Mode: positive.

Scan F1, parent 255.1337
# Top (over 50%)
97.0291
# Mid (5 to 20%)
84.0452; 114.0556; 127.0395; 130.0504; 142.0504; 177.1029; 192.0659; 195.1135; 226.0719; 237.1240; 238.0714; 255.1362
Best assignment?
Composition C12H19N2O4+; not identified further. (p = 0.97). Retention 132 s.

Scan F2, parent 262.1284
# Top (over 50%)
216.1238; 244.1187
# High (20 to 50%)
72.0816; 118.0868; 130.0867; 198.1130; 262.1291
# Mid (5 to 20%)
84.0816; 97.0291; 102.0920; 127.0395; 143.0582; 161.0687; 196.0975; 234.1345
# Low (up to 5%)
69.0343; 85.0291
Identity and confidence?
Composition C11H20NO6+; not identified further. Class: Carboxylic acids and derivatives. (p = 1.00). Retention 125 s.

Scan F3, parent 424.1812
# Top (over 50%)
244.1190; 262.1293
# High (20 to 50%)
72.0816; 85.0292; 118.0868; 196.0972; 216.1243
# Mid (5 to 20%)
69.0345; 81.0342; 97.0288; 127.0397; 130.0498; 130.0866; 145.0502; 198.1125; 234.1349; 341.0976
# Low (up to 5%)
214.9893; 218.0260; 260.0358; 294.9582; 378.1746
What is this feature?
Composition C17H30NO11+; not identified further. (p = 1.00). Retention 131 s.

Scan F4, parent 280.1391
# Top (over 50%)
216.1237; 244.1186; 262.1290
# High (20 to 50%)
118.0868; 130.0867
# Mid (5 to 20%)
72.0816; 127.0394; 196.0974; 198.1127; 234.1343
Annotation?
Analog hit: a known compound | CC(C)CC(NC(C=O)C(O)C(O)C(O)CO)C(=O)O | [M+H]+ | delta -14.0157 | -CH2. That gives C11H21NO7 ([M+H]+). The formula is firmer than the structure. Retention 126 s.

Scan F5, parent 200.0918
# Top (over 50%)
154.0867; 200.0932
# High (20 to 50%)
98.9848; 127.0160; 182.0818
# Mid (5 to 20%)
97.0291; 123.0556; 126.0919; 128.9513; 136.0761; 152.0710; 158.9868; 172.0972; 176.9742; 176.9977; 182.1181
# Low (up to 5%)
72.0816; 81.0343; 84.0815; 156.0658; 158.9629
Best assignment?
Composition C9H14NO4+; not identified further. (p = 0.97). Retention 124 s.
Candidates for C9H13NO4 [M+H]+, with the chance of each: Anticapsin, NC(CC1CCC(=O)C2OC12)C(=O)O 0.05; 5,5-dimethyl-3,4-dihydro-2H-pyridine-2,6-dicarboxylic acid, CC1(C)CCC(C(=O)O)N=C1C(=O)O 0.05; other 0.90

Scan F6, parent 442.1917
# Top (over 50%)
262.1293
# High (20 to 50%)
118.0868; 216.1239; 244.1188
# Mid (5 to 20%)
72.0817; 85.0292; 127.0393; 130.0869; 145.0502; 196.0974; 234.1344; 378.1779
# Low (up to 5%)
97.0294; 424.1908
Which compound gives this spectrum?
Ion C17H32NO12+, likely [M+H]+ of C17H31NO12; structure open. (p = 0.99). Retention 126 s.

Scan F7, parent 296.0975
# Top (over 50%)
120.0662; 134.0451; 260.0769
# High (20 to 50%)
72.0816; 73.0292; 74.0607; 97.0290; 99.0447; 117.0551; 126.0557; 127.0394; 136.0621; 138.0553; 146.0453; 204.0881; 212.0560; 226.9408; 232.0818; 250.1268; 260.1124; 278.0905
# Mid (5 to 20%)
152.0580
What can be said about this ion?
Ion C10H18NO9+, likely [M+H]+ of C10H17NO9; structure open. (p = 0.95). Retention 132 s.

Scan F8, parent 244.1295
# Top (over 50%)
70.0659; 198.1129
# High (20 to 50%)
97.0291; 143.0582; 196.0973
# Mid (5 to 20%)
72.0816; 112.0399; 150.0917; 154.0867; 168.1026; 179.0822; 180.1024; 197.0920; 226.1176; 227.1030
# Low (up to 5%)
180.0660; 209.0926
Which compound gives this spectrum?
Tentative composition C10H18N3O4+. (p = 0.84). Retention 125 s.

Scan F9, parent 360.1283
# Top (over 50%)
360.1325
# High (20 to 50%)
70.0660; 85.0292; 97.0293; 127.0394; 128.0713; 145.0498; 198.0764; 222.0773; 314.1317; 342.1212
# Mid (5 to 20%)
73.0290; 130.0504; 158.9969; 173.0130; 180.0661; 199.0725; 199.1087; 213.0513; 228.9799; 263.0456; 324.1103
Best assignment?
Formula only (level 4): C15H21NO9, [M+H]+. Retention 123 s.

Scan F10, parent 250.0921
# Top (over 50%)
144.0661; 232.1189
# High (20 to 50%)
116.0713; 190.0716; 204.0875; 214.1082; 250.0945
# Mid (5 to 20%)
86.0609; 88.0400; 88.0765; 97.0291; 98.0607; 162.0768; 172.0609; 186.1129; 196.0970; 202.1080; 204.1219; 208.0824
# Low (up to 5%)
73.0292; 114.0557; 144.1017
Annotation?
Composition C9H16NO7+; not identified further. (p = 0.91). Retention 133 s.

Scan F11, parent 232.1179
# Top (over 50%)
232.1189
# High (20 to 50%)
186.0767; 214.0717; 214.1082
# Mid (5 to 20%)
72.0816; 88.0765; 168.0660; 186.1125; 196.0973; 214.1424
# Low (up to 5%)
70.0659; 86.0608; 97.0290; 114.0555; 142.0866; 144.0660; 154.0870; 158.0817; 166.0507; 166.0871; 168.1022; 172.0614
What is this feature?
Composition C10H18NO5+; not identified further. (p = 0.99). Retention 132 s.

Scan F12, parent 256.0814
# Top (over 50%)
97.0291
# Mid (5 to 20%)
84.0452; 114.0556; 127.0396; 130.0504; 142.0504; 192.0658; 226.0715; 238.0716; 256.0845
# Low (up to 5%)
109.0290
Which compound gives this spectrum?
Composition C11H14NO6+; not identified further. Class: Carboxylic acids and derivatives. (p = 0.99). Retention 123 s.

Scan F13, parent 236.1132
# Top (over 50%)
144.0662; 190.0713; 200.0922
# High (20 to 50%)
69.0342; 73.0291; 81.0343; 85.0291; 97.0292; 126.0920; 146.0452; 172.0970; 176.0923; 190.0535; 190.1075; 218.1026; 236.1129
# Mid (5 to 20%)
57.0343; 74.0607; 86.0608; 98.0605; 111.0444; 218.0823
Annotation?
Ion C9H18NO6+, likely [M+H]+ of C9H17NO6; structure open. (p = 0.98). Retention 131 s.

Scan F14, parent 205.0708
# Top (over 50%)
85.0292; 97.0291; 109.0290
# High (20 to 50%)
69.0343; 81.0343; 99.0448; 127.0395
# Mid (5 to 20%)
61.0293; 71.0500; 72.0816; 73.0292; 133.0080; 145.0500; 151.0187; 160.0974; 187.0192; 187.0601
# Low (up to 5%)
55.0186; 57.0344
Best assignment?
Composition C8H13O6+; not identified further. (p = 1.00). Retention 132 s.

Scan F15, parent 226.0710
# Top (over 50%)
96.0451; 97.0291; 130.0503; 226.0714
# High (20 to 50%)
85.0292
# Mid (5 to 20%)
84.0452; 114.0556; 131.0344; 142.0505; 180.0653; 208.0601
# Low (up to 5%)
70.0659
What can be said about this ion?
Composition C10H12NO5+; not identified further. (p = 1.00). Retention 131 s.

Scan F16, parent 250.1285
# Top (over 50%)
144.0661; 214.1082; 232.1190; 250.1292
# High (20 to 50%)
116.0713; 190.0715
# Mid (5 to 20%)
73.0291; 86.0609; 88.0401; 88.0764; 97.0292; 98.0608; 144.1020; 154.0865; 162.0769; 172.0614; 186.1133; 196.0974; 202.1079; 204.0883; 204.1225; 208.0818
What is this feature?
Composition C10H20NO6+; not identified further. (p = 1.00). Retention 132 s.

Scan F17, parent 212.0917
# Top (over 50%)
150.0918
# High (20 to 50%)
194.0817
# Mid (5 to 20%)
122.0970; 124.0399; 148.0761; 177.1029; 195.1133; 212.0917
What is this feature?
Composition C10H14NO4+; not identified further. (p = 1.00). Retention 132 s.

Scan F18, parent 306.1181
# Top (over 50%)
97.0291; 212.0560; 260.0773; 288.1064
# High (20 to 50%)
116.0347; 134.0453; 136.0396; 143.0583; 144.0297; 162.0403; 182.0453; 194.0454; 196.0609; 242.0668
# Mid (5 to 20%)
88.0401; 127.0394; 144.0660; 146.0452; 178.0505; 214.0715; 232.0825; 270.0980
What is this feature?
Composition C12H20NO8+; not identified further. Class: Carboxylic acids and derivatives. (p = 0.99). Retention 130 s.

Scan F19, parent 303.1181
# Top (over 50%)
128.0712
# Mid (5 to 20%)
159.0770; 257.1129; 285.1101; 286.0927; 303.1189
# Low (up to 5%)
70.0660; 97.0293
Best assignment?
Composition C12H19N2O7+; not identified further. Class: Carboxylic acids and derivatives. (p = 1.00). Retention 123 s.

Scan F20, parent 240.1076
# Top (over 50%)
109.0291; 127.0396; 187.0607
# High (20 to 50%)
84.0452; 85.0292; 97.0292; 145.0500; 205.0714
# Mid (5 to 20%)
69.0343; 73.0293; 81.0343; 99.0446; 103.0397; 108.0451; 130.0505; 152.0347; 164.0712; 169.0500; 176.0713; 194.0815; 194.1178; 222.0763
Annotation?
Composition C8H18NO7+; not identified further. (p = 1.00). Retention 124 s.

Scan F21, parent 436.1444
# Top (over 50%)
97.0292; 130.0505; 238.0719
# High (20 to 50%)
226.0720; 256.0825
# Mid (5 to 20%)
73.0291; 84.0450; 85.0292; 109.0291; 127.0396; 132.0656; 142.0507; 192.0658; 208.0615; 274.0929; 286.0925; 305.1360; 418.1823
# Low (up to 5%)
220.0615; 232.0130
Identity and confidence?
Composition C17H26NO12+; not identified further. (p = 0.94). Retention 124 s.

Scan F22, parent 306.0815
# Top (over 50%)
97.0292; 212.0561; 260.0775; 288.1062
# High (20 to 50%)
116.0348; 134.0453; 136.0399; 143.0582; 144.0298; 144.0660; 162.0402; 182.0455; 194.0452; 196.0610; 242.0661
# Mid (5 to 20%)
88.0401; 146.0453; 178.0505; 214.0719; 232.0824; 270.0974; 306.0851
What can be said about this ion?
Tentative composition C11H16NO9+. (p = 0.84). Retention 131 s.

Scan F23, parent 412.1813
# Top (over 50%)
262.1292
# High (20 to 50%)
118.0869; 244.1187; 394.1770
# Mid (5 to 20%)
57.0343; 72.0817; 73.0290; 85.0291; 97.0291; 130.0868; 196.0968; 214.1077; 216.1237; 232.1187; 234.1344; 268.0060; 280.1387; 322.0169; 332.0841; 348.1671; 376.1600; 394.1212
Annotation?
Ion C16H30NO11+, likely [M+H]+ of C16H29NO11; structure open. Class: Carboxylic acids and derivatives. (p = 0.93). Retention 124 s.

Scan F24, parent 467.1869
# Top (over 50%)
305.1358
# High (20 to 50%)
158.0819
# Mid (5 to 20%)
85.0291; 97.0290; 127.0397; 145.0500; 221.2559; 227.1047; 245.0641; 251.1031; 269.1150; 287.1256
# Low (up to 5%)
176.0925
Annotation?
Composition C18H31N2O12+; not identified further. (p = 1.00). Retention 124 s.

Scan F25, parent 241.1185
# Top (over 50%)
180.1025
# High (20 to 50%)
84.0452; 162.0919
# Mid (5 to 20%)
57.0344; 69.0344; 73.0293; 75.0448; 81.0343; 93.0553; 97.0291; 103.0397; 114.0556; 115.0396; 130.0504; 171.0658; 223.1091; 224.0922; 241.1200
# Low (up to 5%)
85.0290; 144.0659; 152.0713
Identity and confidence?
Composition C11H17N2O4+; not identified further. Class: Carboxylic acids and derivatives. (p = 0.99). Retention 129 s.

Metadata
Source given for the study: cereal vinegar sediment (food)
Mass spectrometer: Q Exactive HF-X
Preparation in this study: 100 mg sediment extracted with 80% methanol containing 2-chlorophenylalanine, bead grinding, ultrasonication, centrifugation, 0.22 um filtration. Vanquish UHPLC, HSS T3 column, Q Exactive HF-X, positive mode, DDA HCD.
Material: cereal vinegar sediment
Extract: 80% methanol
Method: positive mode, HSS T3, Q Exactive HF-X
Dataset: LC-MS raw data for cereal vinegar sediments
Tags: cereal vinegar sediment, LC-MS
